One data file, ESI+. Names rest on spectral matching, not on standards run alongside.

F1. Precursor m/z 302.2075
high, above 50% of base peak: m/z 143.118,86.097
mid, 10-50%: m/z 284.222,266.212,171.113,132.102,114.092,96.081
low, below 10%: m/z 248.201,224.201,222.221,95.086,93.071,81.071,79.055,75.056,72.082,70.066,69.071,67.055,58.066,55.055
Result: Likely formula C14H27N3O4 ([M+H]+, ion C14H28N3O4+). Estimated probability 0.93. Collision energy 27.5.
Ranked candidates for C14H27N3O4 [M+H]+: Gly-Ile-Ile, CCC(C)C(NC(=O)C(NC(=O)CN)C(C)CC)C(=O)O (0.17) | Gly-Leu-Ile, CCC(C)C(NC(=O)C(CC(C)C)NC(=O)CN)C(=O)O (0.05) | Gly-Ile-Leu, CCC(C)C(NC(=O)CN)C(=O)NC(CC(C)C)C(=O)O (0.04) | not listed (0.74)

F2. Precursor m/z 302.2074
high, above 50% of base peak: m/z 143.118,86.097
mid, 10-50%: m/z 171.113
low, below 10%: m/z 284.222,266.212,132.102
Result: Likely formula C14H27N3O4 ([M+H]+, ion C14H28N3O4+). Estimated probability 0.98. Collision energy 27.5.
Ranked candidates for C14H27N3O4 [M+H]+: Gly-Ile-Ile, CCC(C)C(NC(=O)C(NC(=O)CN)C(C)CC)C(=O)O (0.17) | Gly-Leu-Ile, CCC(C)C(NC(=O)C(CC(C)C)NC(=O)CN)C(=O)O (0.05) | Gly-Ile-Leu, CCC(C)C(NC(=O)CN)C(=O)NC(CC(C)C)C(=O)O (0.04) | not listed (0.74)

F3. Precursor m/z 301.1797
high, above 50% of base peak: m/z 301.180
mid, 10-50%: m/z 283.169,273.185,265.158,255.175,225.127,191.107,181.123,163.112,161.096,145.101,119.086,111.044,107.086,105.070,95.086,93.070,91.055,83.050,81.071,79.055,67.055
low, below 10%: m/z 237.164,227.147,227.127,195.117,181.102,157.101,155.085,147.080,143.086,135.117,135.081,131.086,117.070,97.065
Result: Composition C19H25O3+; not identified further. Estimated probability 0.99. Collision energy 27.5.

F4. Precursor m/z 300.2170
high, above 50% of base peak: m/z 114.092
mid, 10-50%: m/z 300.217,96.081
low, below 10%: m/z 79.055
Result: Composition C16H30NO4+; not identified further. Estimated probability 0.93. Collision energy 27.5.

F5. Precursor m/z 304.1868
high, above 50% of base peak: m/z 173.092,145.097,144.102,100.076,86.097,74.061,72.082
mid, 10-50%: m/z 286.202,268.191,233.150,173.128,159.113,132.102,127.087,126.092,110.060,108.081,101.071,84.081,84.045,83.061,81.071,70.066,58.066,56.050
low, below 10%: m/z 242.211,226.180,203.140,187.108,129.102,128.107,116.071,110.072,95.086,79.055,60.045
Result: Likely formula C13H25N3O5 ([M+H]+, ion C13H26N3O5+). Estimated probability 0.96. Collision energy 27.5.
Ranked candidates for C13H25N3O5 [M+H]+: Thr-Ala-Ile, CCC(C)C(NC(=O)C(C)NC(=O)C(N)C(C)O)C(=O)O (0.26) | Thr-Ala-Leu, CC(C)CC(NC(=O)C(C)NC(=O)C(N)C(C)O)C(=O)O (0.09) | not listed (0.65)

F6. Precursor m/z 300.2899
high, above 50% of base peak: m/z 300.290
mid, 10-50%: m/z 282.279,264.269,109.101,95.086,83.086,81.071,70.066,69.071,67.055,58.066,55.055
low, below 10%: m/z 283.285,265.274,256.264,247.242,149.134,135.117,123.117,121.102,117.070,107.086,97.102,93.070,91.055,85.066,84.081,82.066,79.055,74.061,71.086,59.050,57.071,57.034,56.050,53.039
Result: Likely formula C18H37NO2 ([M+H]+, ion C18H38NO2+). Estimated probability 0.84. Collision energy 27.5.

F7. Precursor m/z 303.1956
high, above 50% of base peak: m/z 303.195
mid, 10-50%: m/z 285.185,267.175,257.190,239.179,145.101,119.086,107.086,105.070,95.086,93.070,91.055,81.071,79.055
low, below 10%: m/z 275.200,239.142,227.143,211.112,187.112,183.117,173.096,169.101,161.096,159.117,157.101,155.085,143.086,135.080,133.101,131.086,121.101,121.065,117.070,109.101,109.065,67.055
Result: Composition C19H27O3+; not identified further. Estimated probability 1.00. Collision energy 27.5.
Ranked candidates for C19H26O3 [M+H]+: CC12CCC3C(CC(=O)C4CC(=O)CCC43C)C1CCC2=O (0.05) | CC12CCC3C(CC(=O)C45OC4CCCC35C)C1CCC2=O (0.05) | CC12CCC3C(CCC4CC(=O)C(=O)CC43C)C1CCC2=O (0.03) | not listed (0.87)

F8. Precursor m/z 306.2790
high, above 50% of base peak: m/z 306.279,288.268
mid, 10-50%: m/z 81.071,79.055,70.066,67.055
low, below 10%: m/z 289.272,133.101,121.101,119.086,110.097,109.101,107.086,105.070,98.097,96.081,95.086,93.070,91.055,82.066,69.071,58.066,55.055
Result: Composition C20H36NO+; not identified further. Estimated probability 1.00. Collision energy 27.5.

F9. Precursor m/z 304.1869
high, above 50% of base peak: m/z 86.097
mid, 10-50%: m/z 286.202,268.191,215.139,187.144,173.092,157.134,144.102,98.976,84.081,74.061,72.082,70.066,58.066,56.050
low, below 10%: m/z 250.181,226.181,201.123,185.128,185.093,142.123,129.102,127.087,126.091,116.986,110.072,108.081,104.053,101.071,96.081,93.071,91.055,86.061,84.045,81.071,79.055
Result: Likely formula C13H25N3O5 ([M+H]+, ion C13H26N3O5+). Estimated probability 0.99. Collision energy 27.5.

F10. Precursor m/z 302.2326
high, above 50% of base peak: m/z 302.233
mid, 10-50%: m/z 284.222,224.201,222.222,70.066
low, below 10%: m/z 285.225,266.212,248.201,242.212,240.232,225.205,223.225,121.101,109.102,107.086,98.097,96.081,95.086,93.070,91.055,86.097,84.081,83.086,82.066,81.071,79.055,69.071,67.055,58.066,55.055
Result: Likely formula C16H31NO4 ([M+H]+, ion C16H32NO4+). Estimated probability 0.97. Collision energy 27.5.
Ranked candidates for C16H31NO4 [M+H]+: CC1NC(CCCCCCCC(O)CC(=O)O)CCC1O (in silico) (0.21) | not listed (0.79)

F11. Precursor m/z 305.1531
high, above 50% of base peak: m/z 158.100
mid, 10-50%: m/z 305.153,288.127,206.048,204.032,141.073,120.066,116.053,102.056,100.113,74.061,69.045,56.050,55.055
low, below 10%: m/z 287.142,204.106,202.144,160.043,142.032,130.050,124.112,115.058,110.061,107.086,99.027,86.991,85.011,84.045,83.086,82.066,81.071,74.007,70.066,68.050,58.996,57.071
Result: Likely formula C13H24N2O4S ([M+H]+, ion C13H25N2O4S+). Estimated probability 0.97. Collision energy 27.5.
Ranked candidates for C13H24N2O4S [M+H]+: CCCCCC1NC(C(=O)NC(C(=O)O)C(C)O)CS1 (in silico) (0.19) | not listed (0.81)

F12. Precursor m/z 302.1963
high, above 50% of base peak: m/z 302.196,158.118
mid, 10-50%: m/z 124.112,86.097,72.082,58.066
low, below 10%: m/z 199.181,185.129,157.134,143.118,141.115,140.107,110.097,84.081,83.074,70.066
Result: C15H27NO5, [M+H]+: Trachelanthine or an isomer (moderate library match). CC(C)C(O)(C(=O)OCC1CC[N+]2([O-])CCCC12)C(C)O. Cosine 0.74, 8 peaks. Collision energy 27.5.

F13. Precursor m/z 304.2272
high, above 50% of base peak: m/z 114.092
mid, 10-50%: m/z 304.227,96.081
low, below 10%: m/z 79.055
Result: Composition C19H30NO2+; not identified further. Estimated probability 0.97. Collision energy 27.5.

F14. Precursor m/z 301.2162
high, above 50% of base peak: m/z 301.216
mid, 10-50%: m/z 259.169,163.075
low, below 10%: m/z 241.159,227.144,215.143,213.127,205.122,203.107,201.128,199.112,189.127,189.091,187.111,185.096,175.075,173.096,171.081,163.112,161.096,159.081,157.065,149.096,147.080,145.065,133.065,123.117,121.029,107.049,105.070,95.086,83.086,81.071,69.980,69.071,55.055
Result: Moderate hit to Sugiol, CC(C)c1cc2c(cc1O)C1(C)CCCC(C)(C)C1CC2=O; C20H28O2 as [M+H]+. The formula is firmer than the structure. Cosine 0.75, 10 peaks. Collision energy 27.5.

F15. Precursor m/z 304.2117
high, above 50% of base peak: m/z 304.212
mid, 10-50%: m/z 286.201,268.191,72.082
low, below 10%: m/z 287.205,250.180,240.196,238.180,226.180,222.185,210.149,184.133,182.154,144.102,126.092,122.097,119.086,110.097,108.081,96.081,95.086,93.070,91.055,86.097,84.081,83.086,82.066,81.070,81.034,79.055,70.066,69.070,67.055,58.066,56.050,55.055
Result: Likely formula C15H29NO5 ([M+H]+, ion C15H30NO5+). Estimated probability 0.95. Collision energy 27.5.

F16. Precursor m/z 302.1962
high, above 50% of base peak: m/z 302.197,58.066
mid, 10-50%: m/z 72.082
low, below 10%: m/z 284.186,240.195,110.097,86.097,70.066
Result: Composition C15H28NO5+; not identified further. Estimated probability 0.99. Collision energy 27.5.

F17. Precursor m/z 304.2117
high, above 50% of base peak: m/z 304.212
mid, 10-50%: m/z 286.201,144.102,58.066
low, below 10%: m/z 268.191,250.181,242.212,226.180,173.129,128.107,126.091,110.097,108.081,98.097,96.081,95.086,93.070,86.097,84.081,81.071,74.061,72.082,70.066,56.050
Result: Likely formula C15H29NO5 ([M+H]+, ion C15H30NO5+). Estimated probability 0.95. Collision energy 27.5.

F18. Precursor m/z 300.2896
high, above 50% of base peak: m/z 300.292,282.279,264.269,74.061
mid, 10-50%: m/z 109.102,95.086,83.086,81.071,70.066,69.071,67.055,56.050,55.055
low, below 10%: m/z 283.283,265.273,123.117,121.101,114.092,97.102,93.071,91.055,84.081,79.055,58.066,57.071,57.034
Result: Likely formula C18H37NO2 ([M+H]+, ion C18H38NO2+). Estimated probability 0.97. Collision energy 27.5.
